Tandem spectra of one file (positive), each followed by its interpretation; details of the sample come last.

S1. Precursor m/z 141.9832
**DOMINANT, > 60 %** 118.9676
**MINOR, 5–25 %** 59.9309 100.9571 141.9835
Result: Unassigned. tR 14.0 min.

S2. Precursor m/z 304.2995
**DOMINANT, > 60 %** 304.2997 [precursor]
**MAJOR, 25–60 %** 91.0547 [C7H7+]
**MINOR, 5–25 %** 58.0658 [C3H8N+] 208.8828 212.2372 [C14H30N+ (loss of C7H8)] 226.8934
**TRACE, ≤ 5 %** 94.0930 180.8880 190.8721 231.8997 280.8675
Result: Benzododecinium, CCCCCCCCCCCC[N+](C)(C)Cc1ccccc1 or a close isomer (C21H38N, [M]+). Likely class: Benzene and substituted derivatives. Estimated probability 0.99. tR 14.1 min.
Structure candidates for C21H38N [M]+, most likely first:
Benzododecinium, CCCCCCCCCCCC[N+](C)(C)Cc1ccccc1: 99%
not listed: 1%

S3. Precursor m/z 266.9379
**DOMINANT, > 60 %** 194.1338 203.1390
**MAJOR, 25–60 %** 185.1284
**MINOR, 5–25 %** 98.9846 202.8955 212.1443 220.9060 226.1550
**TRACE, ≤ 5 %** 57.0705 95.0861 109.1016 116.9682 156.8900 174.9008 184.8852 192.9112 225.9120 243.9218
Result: No annotation. tR 14.1 min.

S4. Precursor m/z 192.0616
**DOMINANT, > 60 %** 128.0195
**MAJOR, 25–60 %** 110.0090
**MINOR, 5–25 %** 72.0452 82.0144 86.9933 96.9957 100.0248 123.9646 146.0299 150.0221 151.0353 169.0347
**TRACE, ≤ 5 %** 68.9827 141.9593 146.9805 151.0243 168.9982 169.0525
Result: No annotation. tR 14.1 min.

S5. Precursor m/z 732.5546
**DOMINANT, > 60 %** 591.5345 [C38H71O4+]
**MINOR, 5–25 %** 57.0705 [C4H9+] 67.0549 [C5H7+] 69.0705 [C5H9+] 71.0861 [C5H11+] 81.0705 [C6H9+] 83.0861 [C6H11+] 95.0861 [C7H11+] 97.1015 [C7H13+] 109.1016 [C8H13+] 121.1013 [C9H13+] 135.1168 [C10H15+] 184.0728 [C9H12O4+•]
**TRACE, ≤ 5 %** 85.1019 [C6H13+] 123.1169 [C9H15+] 265.2520 327.2887 339.2888
Result: The ion is C40H79NO8P+. Likely class: Glycerophospholipids. Estimated probability 1.00. tR 14.2 min.

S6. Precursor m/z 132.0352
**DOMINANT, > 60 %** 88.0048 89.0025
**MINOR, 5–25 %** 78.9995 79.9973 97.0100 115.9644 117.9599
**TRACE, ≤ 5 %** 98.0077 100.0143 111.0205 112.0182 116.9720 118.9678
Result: Not annotated. tR 14.2 min.

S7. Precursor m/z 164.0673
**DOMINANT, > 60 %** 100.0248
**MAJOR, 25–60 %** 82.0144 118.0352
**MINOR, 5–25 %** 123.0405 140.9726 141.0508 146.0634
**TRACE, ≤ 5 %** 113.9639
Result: No confident match or formula. tR 14.2 min.

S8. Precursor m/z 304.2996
**DOMINANT, > 60 %** 304.2998 [precursor]
**MINOR, 5–25 %** 58.0658 [C3H8N+] 91.0547 [C7H7+] 208.8834 212.2373 [C14H30N+ (loss of C7H8)]
**TRACE, ≤ 5 %** 86.0434 110.1507 180.8873 190.8725 226.8935 235.1009 240.9985 280.8675
Result: Benzododecinium, CCCCCCCCCCCC[N+](C)(C)Cc1ccccc1 or a close isomer (C21H38N, [M]+). Likely class: Benzene and substituted derivatives. Estimated probability 0.93. tR 14.3 min.
Structure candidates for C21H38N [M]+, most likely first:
Benzododecinium, CCCCCCCCCCCC[N+](C)(C)Cc1ccccc1: 93%
not listed: 7%

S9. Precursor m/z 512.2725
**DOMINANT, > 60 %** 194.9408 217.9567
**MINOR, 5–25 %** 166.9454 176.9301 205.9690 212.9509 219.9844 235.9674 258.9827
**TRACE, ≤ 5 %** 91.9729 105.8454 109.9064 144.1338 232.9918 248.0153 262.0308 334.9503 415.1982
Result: No confident match or formula. tR 14.3 min.

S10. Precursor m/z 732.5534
**DOMINANT, > 60 %** 591.5349 [C38H71O4+]
**MINOR, 5–25 %** 57.0706 [C4H9+] 67.0549 [C5H7+] 69.0706 [C5H9+] 81.0705 [C6H9+] 83.0860 [C6H11+] 95.0859 [C7H11+] 97.1016 [C7H13+] 109.1016 [C8H13+] 184.0732 [C5H15NO4P+]
**TRACE, ≤ 5 %** 71.0861 [C5H11+] 76.9410 85.1019 [C6H13+] 111.1169 121.1014 229.8276 265.2529 308.2948 [C20H38NO+]
Result: The ion is C40H79NO8P+. Likely class: Glycerophospholipids. Estimated probability 1.00. tR 14.4 min.

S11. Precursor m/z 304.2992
**DOMINANT, > 60 %** 304.2997 [precursor]
**MAJOR, 25–60 %** 91.0548 [C7H7+]
**MINOR, 5–25 %** 58.0658 [C3H8N+] 212.2372 [C14H30N+ (loss of C7H8)]
**TRACE, ≤ 5 %** 80.1093 87.8680 100.8703 179.9417 180.8873 190.8723 208.8831 226.8935 280.8673
Result: Benzododecinium, CCCCCCCCCCCC[N+](C)(C)Cc1ccccc1 or a close isomer (C21H38N, [M]+). Likely class: Benzene and substituted derivatives. Estimated probability 0.94. tR 14.4 min.
Structure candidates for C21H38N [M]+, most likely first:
Benzododecinium, CCCCCCCCCCCC[N+](C)(C)Cc1ccccc1: 94%
not listed: 6%

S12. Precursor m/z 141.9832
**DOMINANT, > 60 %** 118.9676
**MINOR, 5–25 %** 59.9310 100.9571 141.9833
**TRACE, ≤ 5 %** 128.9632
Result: No annotation. tR 14.5 min.

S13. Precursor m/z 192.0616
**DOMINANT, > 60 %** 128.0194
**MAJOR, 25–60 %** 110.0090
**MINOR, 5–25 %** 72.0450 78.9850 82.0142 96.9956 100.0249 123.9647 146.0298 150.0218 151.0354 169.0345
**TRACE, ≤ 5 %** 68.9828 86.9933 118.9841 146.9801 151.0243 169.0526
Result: No annotation. tR 14.5 min.

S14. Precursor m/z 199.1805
**DOMINANT, > 60 %** 74.0971 [C4H12N+] 199.1804 [precursor]
**MAJOR, 25–60 %** 100.0761 [C5H10NO+ (loss of C6H13N)]
**MINOR, 5–25 %** 72.0450 [C3H6NO+] 83.0860 [C6H11+] 115.9644 116.9677 126.9555
**TRACE, ≤ 5 %** 65.0249 108.9359 116.9624 123.8988 133.9747 134.9727 163.1483
Result: Ion C11H23N2O+, likely [M+H]+ of C11H22N2O; structure open. Likely class: Organic carbonic acids and derivatives. Estimated probability 0.91. tR 14.6 min.
Structure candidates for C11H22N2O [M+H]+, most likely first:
3-cyclohexyl-1,1-diethylurea, CCN(CC)C(=O)NC1CCCCC1: 19%
not listed: 81%

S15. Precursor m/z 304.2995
**DOMINANT, > 60 %** 304.2999 [precursor]
**MINOR, 5–25 %** 58.0659 [C3H8N+] 91.0548 [C7H7+] 212.2373 [C14H30N+ (loss of C7H8)]
**TRACE, ≤ 5 %** 157.1861 190.8726 208.8829 226.8133 226.8939 280.8671
Result: Benzododecinium, CCCCCCCCCCCC[N+](C)(C)Cc1ccccc1 or a close isomer (C21H38N, [M]+). Likely class: Benzene and substituted derivatives. Estimated probability 0.95. tR 14.6 min.
Structure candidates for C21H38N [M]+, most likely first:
Benzododecinium, CCCCCCCCCCCC[N+](C)(C)Cc1ccccc1: 95%
not listed: 5%

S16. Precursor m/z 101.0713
**DOMINANT, > 60 %** 59.0611 [C2H7N2+ (loss of C2H2O)] 60.0451 [C2H6NO+ (loss of C2H3N)]
**MINOR, 5–25 %** 83.0610 [C4H7N2+ (loss of H2O)] 101.0714 [precursor]
**TRACE, ≤ 5 %** 56.0502 98.9779
Result: The ion is C4H9N2O+. Likely class: Carboxylic acids and derivatives. Estimated probability 1.00. tR 14.7 min.

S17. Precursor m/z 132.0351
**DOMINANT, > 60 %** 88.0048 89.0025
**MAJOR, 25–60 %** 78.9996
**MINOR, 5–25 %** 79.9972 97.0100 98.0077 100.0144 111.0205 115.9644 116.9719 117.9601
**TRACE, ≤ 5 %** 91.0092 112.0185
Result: Unassigned. tR 14.7 min.

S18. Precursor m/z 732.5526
**DOMINANT, > 60 %** 591.5350 [C38H71O4+]
**MINOR, 5–25 %** 57.0707 [C4H9+] 67.0549 [C5H7+] 69.0705 [C5H9+] 71.0863 [C5H11+] 81.0705 [C6H9+] 83.0861 [C6H11+] 95.0862 [C7H11+] 97.1019 [C7H13+] 109.1017 [C8H13+] 111.1174 [C8H15+] 121.1014 [C9H13+] 184.0733 [C5H15NO4P+] 265.2526 [C18H33O+] 577.5209 [C37H69O4+]
**TRACE, ≤ 5 %** 85.1019 [C6H13+] 123.1174 [C9H15+] 135.1171 [C10H15+]
Result: The ion is C40H79NO8P+. Likely class: Glycerophospholipids. Estimated probability 1.00. tR 14.8 min.

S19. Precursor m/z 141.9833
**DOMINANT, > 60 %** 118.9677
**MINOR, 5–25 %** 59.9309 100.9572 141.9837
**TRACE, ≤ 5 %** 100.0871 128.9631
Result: Unknown. tR 14.8 min.

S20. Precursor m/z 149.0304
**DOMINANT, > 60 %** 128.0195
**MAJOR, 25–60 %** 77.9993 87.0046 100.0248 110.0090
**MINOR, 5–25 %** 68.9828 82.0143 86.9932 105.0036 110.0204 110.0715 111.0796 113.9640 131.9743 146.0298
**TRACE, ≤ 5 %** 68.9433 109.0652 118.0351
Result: Unassigned. tR 14.8 min.

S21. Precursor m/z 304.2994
**DOMINANT, > 60 %** 304.2997 [precursor]
**MINOR, 5–25 %** 58.0658 [C3H8N+] 91.0547 [C7H7+] 212.2372 [C14H30N+ (loss of C7H8)]
**TRACE, ≤ 5 %** 69.9703 85.9163 141.0360 190.8728 208.8829 226.8939 262.1429
Result: Benzododecinium, CCCCCCCCCCCC[N+](C)(C)Cc1ccccc1 or a close isomer (C21H38N, [M]+). Likely class: Benzene and substituted derivatives. Estimated probability 0.94. tR 14.8 min.
Structure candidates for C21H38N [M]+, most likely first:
Benzododecinium, CCCCCCCCCCCC[N+](C)(C)Cc1ccccc1: 94%
not listed: 6%

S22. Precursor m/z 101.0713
**DOMINANT, > 60 %** 59.0611 [C2H7N2+ (loss of C2H2O)] 60.0451 [C2H6NO+ (loss of C2H3N)]
**MINOR, 5–25 %** 83.0608 [C4H7N2+ (loss of H2O)] 101.0713 [precursor]
**TRACE, ≤ 5 %** 58.0295
Result: The ion is C4H9N2O+. Estimated probability 0.95. tR 14.8 min.

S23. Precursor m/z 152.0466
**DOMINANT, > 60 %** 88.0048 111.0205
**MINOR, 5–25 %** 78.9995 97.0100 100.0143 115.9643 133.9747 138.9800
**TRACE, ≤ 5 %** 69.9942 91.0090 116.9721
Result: Not annotated. tR 14.9 min.

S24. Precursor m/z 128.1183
**DOMINANT, > 60 %** 111.0921 [C6H11N2+ (loss of NH3)]
**MINOR, 5–25 %** 58.0659 [C3H8N+ (loss of C3H6N2)] 70.0658 [C4H8N+ (loss of C2H6N2)] 85.0765 [C4H9N2+ (loss of C2H5N)] 86.0606 100.0873 [C4H10N3+ (loss of C2H4)] 128.1184 [precursor]
**TRACE, ≤ 5 %** 72.0195 84.0560
Result: The ion is C6H14N3+. Estimated probability 1.00. tR 14.9 min.
Structure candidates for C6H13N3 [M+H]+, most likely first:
3-(3-aminopropylamino)propanenitrile, N#CCCNCCCN: 10%
(2-methyl-1,4,5,6-tetrahydropyrimidin-6-yl)methanamine, CC1=NCCC(CN)N1: 6%
not listed: 84%

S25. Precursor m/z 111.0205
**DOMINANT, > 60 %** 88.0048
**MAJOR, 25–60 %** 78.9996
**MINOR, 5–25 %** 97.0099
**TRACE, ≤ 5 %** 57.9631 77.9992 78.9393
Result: No annotation. tR 15.0 min.

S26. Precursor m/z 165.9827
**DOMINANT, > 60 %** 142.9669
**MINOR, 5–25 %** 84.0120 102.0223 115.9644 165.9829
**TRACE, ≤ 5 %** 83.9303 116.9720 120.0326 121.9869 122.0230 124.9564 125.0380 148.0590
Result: Not annotated. tR 15.0 min.

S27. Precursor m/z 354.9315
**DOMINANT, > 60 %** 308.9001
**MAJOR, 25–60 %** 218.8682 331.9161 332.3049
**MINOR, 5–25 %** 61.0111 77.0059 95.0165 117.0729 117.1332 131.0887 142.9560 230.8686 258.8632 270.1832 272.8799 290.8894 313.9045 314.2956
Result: Unknown. tR 15.0 min.

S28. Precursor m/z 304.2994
**DOMINANT, > 60 %** 304.2997 [precursor]
**MAJOR, 25–60 %** 91.0548 [C7H7+]
**MINOR, 5–25 %** 58.0658 [C3H8N+] 212.2372 [C14H30N+ (loss of C7H8)]
**TRACE, ≤ 5 %** 55.0584 149.9328 208.8823 226.8931 280.8673 302.1109
Result: Benzododecinium, CCCCCCCCCCCC[N+](C)(C)Cc1ccccc1 or a close isomer (C21H38N, [M]+). Likely class: Benzene and substituted derivatives. Estimated probability 0.95. tR 15.0 min.
Structure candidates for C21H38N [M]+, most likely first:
Benzododecinium, CCCCCCCCCCCC[N+](C)(C)Cc1ccccc1: 95%
not listed: 5%

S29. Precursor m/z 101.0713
**DOMINANT, > 60 %** 59.0611 [C2H7N2+ (loss of C2H2O)] 60.0451 [C2H6NO+ (loss of C2H3N)]
**MINOR, 5–25 %** 83.0608 [C4H7N2+ (loss of H2O)] 101.0714 [precursor]
**TRACE, ≤ 5 %** 56.0502
Result: The ion is C4H9N2O+. Likely class: Carboxylic acids and derivatives. Estimated probability 1.00. tR 15.0 min.

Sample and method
MS platform: Q Exactive
Run type: blank
Method: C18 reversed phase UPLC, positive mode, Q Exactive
Study: Massive Cotton pos gutcontent faeces
MassIVE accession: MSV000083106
